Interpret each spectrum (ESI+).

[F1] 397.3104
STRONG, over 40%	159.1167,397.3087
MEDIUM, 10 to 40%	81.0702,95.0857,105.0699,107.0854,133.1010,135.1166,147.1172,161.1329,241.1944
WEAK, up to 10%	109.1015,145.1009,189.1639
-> Composition C27H41O2+; not identified further. (p = 1.00). RT = 327 s.
Assigned peaks: 397.3087 C27H41O2+ (precursor); 241.1944 C18H25+; 189.1639 C14H21+; 161.1329 C12H17+; 159.1167 C12H15+; 147.1172 C11H15+; 145.1009 C11H13+; 135.1166 C10H15+; 133.1010 C10H13+; 109.1015 C8H13+; 107.0854 C8H11+; 105.0699 C8H9+; 95.0857 C7H11+; 81.0702 C6H9+

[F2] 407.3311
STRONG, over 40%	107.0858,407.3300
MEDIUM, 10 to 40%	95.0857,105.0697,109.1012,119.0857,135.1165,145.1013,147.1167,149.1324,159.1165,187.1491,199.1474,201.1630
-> Composition C29H43O+; not identified further. (p = 0.99). RT = 327 s.
Assigned peaks: 407.3300 C29H43O+ (precursor); 201.1630 C15H21+; 199.1474 C15H19+; 159.1165 C12H15+; 149.1324 C11H17+; 147.1167 C11H15+; 145.1013 C11H13+; 135.1165 C10H15+; 119.0857 C9H11+; 109.1012 C8H13+; 107.0858 C8H11+; 105.0697 C8H9+; 95.0857 C7H11+

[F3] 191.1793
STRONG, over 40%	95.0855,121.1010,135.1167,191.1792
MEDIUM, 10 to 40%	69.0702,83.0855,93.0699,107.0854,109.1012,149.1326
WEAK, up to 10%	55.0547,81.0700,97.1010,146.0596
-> Composition C14H23+; not identified further. (p = 1.00). RT = 340 s.
Assigned peaks: 191.1792 C14H23+ (precursor); 149.1326 C11H17+; 135.1167 C10H15+; 121.1010 C9H13+; 109.1012 C8H13+; 107.0854 C8H11+; 97.1010 C7H13+; 95.0855 C7H11+; 93.0699 C7H9+; 83.0855 C6H11+; 81.0700 C6H9+; 69.0702 C5H9+; 55.0547 C4H7+

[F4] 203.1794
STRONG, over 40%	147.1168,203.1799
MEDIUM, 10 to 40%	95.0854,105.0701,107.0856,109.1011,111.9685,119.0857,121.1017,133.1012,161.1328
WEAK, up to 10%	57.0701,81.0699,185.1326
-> Composition C15H23+; not identified further. (p = 1.00). RT = 342 s.
Assigned peaks: 203.1799 C15H23+ (precursor); 161.1328 C12H17+; 147.1168 C11H15+; 133.1012 C10H13+; 121.1017 C9H13+; 119.0857 C9H11+; 109.1011 C8H13+; 107.0856 C8H11+; 105.0701 C8H9+; 95.0854 C7H11+; 81.0699 C6H9+; 57.0701 C4H9+

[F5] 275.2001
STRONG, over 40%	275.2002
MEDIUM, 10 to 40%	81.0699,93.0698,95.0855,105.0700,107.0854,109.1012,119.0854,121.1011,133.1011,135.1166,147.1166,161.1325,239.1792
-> Composition C18H27O2+; not identified further. (p = 1.00). RT = 343 s.
Assigned peaks: 275.2002 C18H27O2+ (precursor); 239.1792 C18H23+; 161.1325 C12H17+; 147.1166 C11H15+; 135.1166 C10H15+; 133.1011 C10H13+; 121.1011 C9H13+; 119.0854 C9H11+; 109.1012 C8H13+; 107.0854 C8H11+; 105.0700 C8H9+; 95.0855 C7H11+; 93.0698 C7H9+; 81.0699 C6H9+

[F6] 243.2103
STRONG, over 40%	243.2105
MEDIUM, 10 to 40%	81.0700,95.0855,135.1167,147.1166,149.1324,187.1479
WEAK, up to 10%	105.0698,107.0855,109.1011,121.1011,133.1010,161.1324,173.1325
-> Composition C18H27+; not identified further. (p = 1.00). RT = 344 s.
Assigned peaks: 243.2105 C18H27+ (precursor); 187.1479 C14H19+; 173.1325 C13H17+; 161.1324 C12H17+; 149.1324 C11H17+; 147.1166 C11H15+; 135.1167 C10H15+; 133.1010 C10H13+; 121.1011 C9H13+; 109.1011 C8H13+; 107.0855 C8H11+; 105.0698 C8H9+; 95.0855 C7H11+; 81.0700 C6H9+

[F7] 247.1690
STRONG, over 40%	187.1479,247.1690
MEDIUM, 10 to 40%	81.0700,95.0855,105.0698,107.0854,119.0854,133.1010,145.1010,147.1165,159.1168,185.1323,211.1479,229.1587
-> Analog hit: 7-methylidene-10-oxo-4-propan-2-ylundec-5-enoic acid | C=C(C=CC(CCC(=O)O)C(C)C)CCC(C)=O | [M+H-H2O]+ | delta +12.0000 | +C. Ion formula C16H23O2+. The formula is firmer than the structure. RT = 344 s.
Assigned peaks: 247.1690 C16H23O2+ (precursor); 229.1587 C16H21O+; 211.1479 C16H19+; 187.1479 C14H19+; 185.1323 C14H17+; 159.1168 C12H15+; 147.1165 C11H15+; 145.1010 C11H13+; 133.1010 C10H13+; 119.0854 C9H11+; 107.0854 C8H11+; 105.0698 C8H9+; 95.0855 C7H11+; 81.0700 C6H9+

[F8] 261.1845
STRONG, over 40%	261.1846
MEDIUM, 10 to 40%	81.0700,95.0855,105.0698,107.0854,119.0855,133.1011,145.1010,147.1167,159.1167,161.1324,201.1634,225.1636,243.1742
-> Composition C17H25O2+; not identified further. May be an in-source fragment. (p = 1.00). RT = 344 s.
Assigned peaks: 261.1846 C17H25O2+ (precursor); 243.1742 C17H23O+; 225.1636 C17H21+; 201.1634 C15H21+; 161.1324 C12H17+; 159.1167 C12H15+; 147.1167 C11H15+; 145.1010 C11H13+; 133.1011 C10H13+; 119.0855 C9H11+; 107.0854 C8H11+; 105.0698 C8H9+; 95.0855 C7H11+; 81.0700 C6H9+

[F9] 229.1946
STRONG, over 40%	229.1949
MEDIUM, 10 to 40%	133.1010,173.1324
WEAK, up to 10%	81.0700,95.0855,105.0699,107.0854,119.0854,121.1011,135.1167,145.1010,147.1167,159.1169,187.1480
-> Composition C17H25+; not identified further. (p = 0.99). RT = 344 s.
Assigned peaks: 229.1949 C17H25+ (precursor); 187.1480 C14H19+; 173.1324 C13H17+; 159.1169 C12H15+; 147.1167 C11H15+; 145.1010 C11H13+; 135.1167 C10H15+; 133.1010 C10H13+; 121.1011 C9H13+; 119.0854 C9H11+; 107.0854 C8H11+; 105.0699 C8H9+; 95.0855 C7H11+; 81.0700 C6H9+

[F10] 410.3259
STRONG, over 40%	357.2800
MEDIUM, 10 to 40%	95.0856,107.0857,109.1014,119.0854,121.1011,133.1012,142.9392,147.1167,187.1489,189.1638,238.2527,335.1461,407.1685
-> Composition C24H44NO4+; not identified further. (p = 0.98). RT = 345 s.
Assigned peaks: 357.2800 C24H37O2+; 238.2527 C16H32N+; 189.1638 C14H21+; 187.1489 C14H19+; 147.1167 C11H15+; 133.1012 C10H13+; 121.1011 C9H13+; 119.0854 C9H11+; 109.1014 C8H13+; 107.0857 C8H11+; 95.0856 C7H11+

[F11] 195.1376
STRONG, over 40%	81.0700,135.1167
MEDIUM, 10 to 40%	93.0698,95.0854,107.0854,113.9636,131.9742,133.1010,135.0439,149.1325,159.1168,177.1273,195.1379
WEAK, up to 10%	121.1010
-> C12H19O2+; most likely C12H18O2 as [M+H]+. No structure assigned. (p = 0.96). RT = 345 s.
Assigned peaks: 195.1379 C12H19O2+ (precursor); 177.1273 C12H17O+; 159.1168 C12H15+; 149.1325 C11H17+; 135.1167 C10H15+; 133.1010 C10H13+; 121.1010 C9H13+; 107.0854 C8H11+; 95.0854 C7H11+; 93.0698 C7H9+; 81.0700 C6H9+

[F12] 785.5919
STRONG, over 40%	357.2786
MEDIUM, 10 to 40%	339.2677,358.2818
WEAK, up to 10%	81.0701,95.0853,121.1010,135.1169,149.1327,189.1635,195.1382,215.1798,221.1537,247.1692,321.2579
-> Composition C48H81O8+; not identified further. (p = 1.00). RT = 345 s.
Assigned peaks: 357.2786 C24H37O2+; 339.2677 C24H35O+; 321.2579 C24H33+; 247.1692 C16H23O2+; 221.1537 C14H21O2+; 215.1798 C16H23+; 195.1382 C12H19O2+; 149.1327 C11H17+; 135.1169 C10H15+; 121.1010 C9H13+; 95.0853 C7H11+; 81.0701 C6H9+
Structure candidates for C24H40O4 [2M+H]+, most likely first: Deoxycholic acid, CC(CCC(=O)O)C1CCC2C3CCC4CC(O)CCC4(C)C3CC(O)C12C, p=30%; ChenoDeoxyCholic acid, CC(CCC(=O)O)C1CCC2C3C(O)CC4CC(O)CCC4(C)C3CCC12C, p=13%; Hyodeoxycholic acid, CC(CCC(=O)O)C1CCC2C3CC(O)C4CC(O)CCC4(C)C3CCC12C, p=5%; CC(CCC(=O)O)C1CCC2C3CCC4CC(O)CCC4(C)C3C(O)CC12C, p=4%; 1beta,3alpha-Dihydroxy-5beta-cholan-24-oic Acid, CC(CCC(=O)O)C1CCC2C3CCC4CC(O)CC(O)C4(C)C3CCC12C, p=3%; other, p=45%

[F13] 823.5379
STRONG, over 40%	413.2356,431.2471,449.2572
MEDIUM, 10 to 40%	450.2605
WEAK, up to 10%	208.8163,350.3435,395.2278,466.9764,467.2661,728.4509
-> No confident match or formula. RT = 346 s

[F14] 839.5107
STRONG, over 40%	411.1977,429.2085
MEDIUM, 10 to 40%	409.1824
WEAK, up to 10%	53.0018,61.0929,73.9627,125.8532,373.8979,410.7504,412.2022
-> Unknown. RT = 347 s

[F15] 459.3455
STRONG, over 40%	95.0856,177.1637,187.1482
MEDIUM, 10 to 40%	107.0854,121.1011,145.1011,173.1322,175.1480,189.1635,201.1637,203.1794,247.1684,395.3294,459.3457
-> C29H47O4+; most likely C29H46O4 as [M+H]+. No structure assigned. Likely class: Prenol lipids. (p = 0.96). RT = 347 s.
Assigned peaks: 459.3457 C29H47O4+ (precursor); 395.3294 C28H43O+; 247.1684 C16H23O2+; 203.1794 C15H23+; 201.1637 C15H21+; 189.1635 C14H21+; 187.1482 C14H19+; 177.1637 C13H21+; 175.1480 C13H19+; 173.1322 C13H17+; 145.1011 C11H13+; 121.1011 C9H13+; 107.0854 C8H11+; 95.0856 C7H11+

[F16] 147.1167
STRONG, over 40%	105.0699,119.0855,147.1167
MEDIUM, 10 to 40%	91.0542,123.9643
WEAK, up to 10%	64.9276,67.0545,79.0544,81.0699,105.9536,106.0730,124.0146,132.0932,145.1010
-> Composition C11H15+; not identified further. (p = 1.00). RT = 347 s.
Assigned peaks: 147.1167 C11H15+ (precursor); 119.0855 C9H11+; 105.0699 C8H9+; 91.0542 C7H7+; 67.0545 C5H7+

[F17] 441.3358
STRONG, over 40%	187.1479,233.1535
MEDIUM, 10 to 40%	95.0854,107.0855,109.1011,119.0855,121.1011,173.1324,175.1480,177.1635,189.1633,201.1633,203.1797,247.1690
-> Composition C29H45O3+; not identified further. (p = 1.00). RT = 349 s.
Assigned peaks: 247.1690 C16H23O2+; 233.1535 C15H21O2+; 203.1797 C15H23+; 201.1633 C15H21+; 189.1633 C14H21+; 187.1479 C14H19+; 177.1635 C13H21+; 175.1480 C13H19+; 173.1324 C13H17+; 121.1011 C9H13+; 119.0855 C9H11+; 109.1011 C8H13+; 107.0855 C8H11+; 95.0854 C7H11+

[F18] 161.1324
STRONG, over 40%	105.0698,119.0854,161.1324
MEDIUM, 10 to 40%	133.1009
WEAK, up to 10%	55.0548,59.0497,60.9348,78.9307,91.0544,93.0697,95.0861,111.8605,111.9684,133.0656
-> Composition C12H17+; not identified further. May be an in-source fragment. (p = 1.00). RT = 351 s.
Assigned peaks: 161.1324 C12H17+ (precursor); 133.1009 C10H13+; 119.0854 C9H11+; 105.0698 C8H9+; 95.0861 C7H11+; 93.0697 C7H9+; 91.0544 C7H7+; 55.0548 C4H7+

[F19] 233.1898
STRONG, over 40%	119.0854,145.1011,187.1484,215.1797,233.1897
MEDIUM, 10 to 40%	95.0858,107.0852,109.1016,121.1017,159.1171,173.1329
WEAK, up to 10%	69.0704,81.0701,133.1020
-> Composition C16H25O+; not identified further. (p = 1.00). RT = 352 s.
Assigned peaks: 233.1897 C16H25O+ (precursor); 215.1797 C16H23+; 187.1484 C14H19+; 173.1329 C13H17+; 159.1171 C12H15+; 145.1011 C11H13+; 133.1020 C10H13+; 121.1017 C9H13+; 119.0854 C9H11+; 109.1016 C8H13+; 107.0852 C8H11+; 95.0858 C7H11+; 81.0701 C6H9+; 69.0704 C5H9+

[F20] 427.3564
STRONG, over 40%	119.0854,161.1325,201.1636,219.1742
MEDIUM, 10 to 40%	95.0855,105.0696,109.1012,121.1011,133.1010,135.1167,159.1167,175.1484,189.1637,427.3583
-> Composition C29H47O2+; not identified further. (p = 1.00). RT = 353 s.
Assigned peaks: 427.3583 C29H47O2+ (precursor); 219.1742 C15H23O+; 201.1636 C15H21+; 189.1637 C14H21+; 175.1484 C13H19+; 161.1325 C12H17+; 159.1167 C12H15+; 135.1167 C10H15+; 133.1010 C10H13+; 121.1011 C9H13+; 119.0854 C9H11+; 109.1012 C8H13+; 105.0696 C8H9+; 95.0855 C7H11+

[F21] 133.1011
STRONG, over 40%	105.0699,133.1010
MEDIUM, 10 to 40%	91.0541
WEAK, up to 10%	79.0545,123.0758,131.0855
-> Composition C10H13+; not identified further. (p = 1.00). RT = 358 s.
Assigned peaks: 133.1010 C10H13+ (precursor); 105.0699 C8H9+; 91.0541 C7H7+; 79.0545 C6H7+

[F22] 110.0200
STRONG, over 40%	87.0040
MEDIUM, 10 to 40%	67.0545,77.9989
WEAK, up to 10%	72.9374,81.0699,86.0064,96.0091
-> Unassigned. RT = 360 s

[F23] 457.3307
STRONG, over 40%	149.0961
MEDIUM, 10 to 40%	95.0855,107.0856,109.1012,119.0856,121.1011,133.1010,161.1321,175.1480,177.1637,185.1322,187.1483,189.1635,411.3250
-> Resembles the [M+H]+ spectrum of Betulonic acid (C=C(C)C1CCC2(C(=O)O)CCC3(C)C(CCC4C5(C)CCC(=O)C(C)(C)C5CCC43C)C12, m/z 455.3520); the precursor differs by +O -CH2. Ion C29H45O4+, neutral C29H44O4. The formula is firmer than the structure. RT = 365 s.
Assigned peaks: 411.3250 C28H43O2+; 189.1635 C14H21+; 187.1483 C14H19+; 185.1322 C14H17+; 177.1637 C13H21+; 175.1480 C13H19+; 161.1321 C12H17+; 149.0961 C10H13O+; 133.1010 C10H13+; 121.1011 C9H13+; 119.0856 C9H11+; 109.1012 C8H13+; 107.0856 C8H11+; 95.0855 C7H11+

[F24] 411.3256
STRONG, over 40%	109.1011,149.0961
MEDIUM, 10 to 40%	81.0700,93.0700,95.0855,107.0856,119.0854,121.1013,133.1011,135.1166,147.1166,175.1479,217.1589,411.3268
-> Composition C28H43O2+; not identified further. (p = 0.99). RT = 365 s.
Assigned peaks: 411.3268 C28H43O2+ (precursor); 217.1589 C15H21O+; 175.1479 C13H19+; 149.0961 C10H13O+; 147.1166 C11H15+; 135.1166 C10H15+; 133.1011 C10H13+; 121.1013 C9H13+; 119.0854 C9H11+; 109.1011 C8H13+; 107.0856 C8H11+; 95.0855 C7H11+; 93.0700 C7H9+; 81.0700 C6H9+

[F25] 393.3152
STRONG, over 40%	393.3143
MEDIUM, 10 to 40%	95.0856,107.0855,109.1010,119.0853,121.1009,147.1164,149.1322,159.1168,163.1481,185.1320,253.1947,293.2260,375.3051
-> Composition C28H41O+; not identified further. (p = 0.90). RT = 365 s.
Assigned peaks: 393.3143 C28H41O+ (precursor); 375.3051 C28H39+; 293.2260 C22H29+; 253.1947 C19H25+; 185.1320 C14H17+; 163.1481 C12H19+; 159.1168 C12H15+; 149.1322 C11H17+; 147.1164 C11H15+; 121.1009 C9H13+; 119.0853 C9H11+; 109.1010 C8H13+; 107.0855 C8H11+; 95.0856 C7H11+

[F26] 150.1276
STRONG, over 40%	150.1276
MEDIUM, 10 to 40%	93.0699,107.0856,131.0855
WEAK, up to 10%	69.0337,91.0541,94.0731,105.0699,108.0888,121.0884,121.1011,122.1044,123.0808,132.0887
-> Composition C10H16N+; not identified further. (p = 1.00). RT = 365 s.
Assigned peaks: 150.1276 C10H16N+ (precursor); 121.1011 C9H13+; 121.0884 C8H11N+•; 107.0856 C8H11+; 105.0699 C8H9+; 93.0699 C7H9+; 91.0541 C7H7+

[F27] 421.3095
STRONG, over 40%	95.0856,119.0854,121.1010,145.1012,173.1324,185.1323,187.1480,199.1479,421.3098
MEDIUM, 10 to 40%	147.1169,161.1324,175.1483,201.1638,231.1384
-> Composition C29H41O2+; not identified further. (p = 0.99). RT = 366 s.
Assigned peaks: 421.3098 C29H41O2+ (precursor); 231.1384 C15H19O2+; 201.1638 C15H21+; 199.1479 C15H19+; 187.1480 C14H19+; 185.1323 C14H17+; 175.1483 C13H19+; 173.1324 C13H17+; 161.1324 C12H17+; 147.1169 C11H15+; 145.1012 C11H13+; 121.1010 C9H13+; 119.0854 C9H11+; 95.0856 C7H11+

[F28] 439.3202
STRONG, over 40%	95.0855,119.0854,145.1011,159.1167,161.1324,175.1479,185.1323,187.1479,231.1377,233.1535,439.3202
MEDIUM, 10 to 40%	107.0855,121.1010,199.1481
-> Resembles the [M+H-H2O]+ spectrum of 3-Hydroxy-11-ursen-28,13-olide (CC1CCC23CCC4(C)C5(C)CCC6C(C)(C)C(O)CCC6(C)C5C=CC4(OC2=O)C3C1C, m/z 437.3414); the precursor differs by +O -CH2. Ion formula C29H43O3+. The link is tentative. RT = 366 s.
Assigned peaks: 439.3202 C29H43O3+ (precursor); 231.1377 C15H19O2+; 199.1481 C15H19+; 187.1479 C14H19+; 185.1323 C14H17+; 175.1479 C13H19+; 161.1324 C12H17+; 159.1167 C12H15+; 145.1011 C11H13+; 121.1010 C9H13+; 119.0854 C9H11+; 107.0855 C8H11+; 95.0855 C7H11+

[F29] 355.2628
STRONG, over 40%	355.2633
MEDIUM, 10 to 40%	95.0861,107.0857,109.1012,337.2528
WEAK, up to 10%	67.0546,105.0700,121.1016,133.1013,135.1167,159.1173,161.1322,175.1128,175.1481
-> Composition C24H35O2+; not identified further. (p = 1.00). RT = 367 s.
Assigned peaks: 355.2633 C24H35O2+ (precursor); 337.2528 C24H33O+; 175.1481 C13H19+; 161.1322 C12H17+; 159.1173 C12H15+; 135.1167 C10H15+; 133.1013 C10H13+; 121.1016 C9H13+; 109.1012 C8H13+; 107.0857 C8H11+; 105.0700 C8H9+; 95.0861 C7H11+; 67.0546 C5H7+

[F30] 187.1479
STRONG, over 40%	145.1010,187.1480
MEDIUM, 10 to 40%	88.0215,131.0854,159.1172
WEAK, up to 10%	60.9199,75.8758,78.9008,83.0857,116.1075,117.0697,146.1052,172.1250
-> Composition C14H19+; not identified further. (p = 1.00). RT = 368 s.
Assigned peaks: 187.1480 C14H19+ (precursor); 159.1172 C12H15+; 145.1010 C11H13+; 131.0854 C10H11+; 117.0697 C9H9+; 83.0857 C6H11+

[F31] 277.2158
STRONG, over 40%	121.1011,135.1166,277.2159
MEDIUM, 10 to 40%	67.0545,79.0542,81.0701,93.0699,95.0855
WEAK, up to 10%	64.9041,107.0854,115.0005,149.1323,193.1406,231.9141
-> Composition C18H29O2+; not identified further. (p = 1.00). RT = 374 s.
Assigned peaks: 277.2159 C18H29O2+ (precursor); 149.1323 C11H17+; 135.1166 C10H15+; 121.1011 C9H13+; 107.0854 C8H11+; 95.0855 C7H11+; 93.0699 C7H9+; 81.0701 C6H9+; 79.0542 C6H7+; 67.0545 C5H7+

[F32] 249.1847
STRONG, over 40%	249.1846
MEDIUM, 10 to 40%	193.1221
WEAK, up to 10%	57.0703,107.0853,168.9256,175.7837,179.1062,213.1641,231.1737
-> Composition C16H25O2+; not identified further. (p = 0.99). RT = 378 s.
Assigned peaks: 249.1846 C16H25O2+ (precursor); 231.1737 C16H23O+; 213.1641 C16H21+; 193.1221 C12H17O2+; 179.1062 C11H15O2+; 107.0853 C8H11+; 57.0703 C4H9+

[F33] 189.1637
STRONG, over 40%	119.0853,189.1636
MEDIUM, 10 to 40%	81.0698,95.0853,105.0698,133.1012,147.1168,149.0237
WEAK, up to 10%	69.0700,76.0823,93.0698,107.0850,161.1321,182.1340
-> Composition C14H21+; not identified further. (p = 1.00). RT = 379 s.
Assigned peaks: 189.1636 C14H21+ (precursor); 161.1321 C12H17+; 147.1168 C11H15+; 133.1012 C10H13+; 119.0853 C9H11+; 107.0850 C8H11+; 105.0698 C8H9+; 95.0853 C7H11+; 93.0698 C7H9+; 81.0698 C6H9+; 69.0700 C5H9+

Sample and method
Species: Rattus
Instrument: Q Exactive
Preparation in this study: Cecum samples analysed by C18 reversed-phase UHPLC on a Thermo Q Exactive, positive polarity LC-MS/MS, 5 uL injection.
Material: cecum
Method: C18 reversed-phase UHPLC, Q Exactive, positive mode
Data set: SEED - Rat Cecum
Accession: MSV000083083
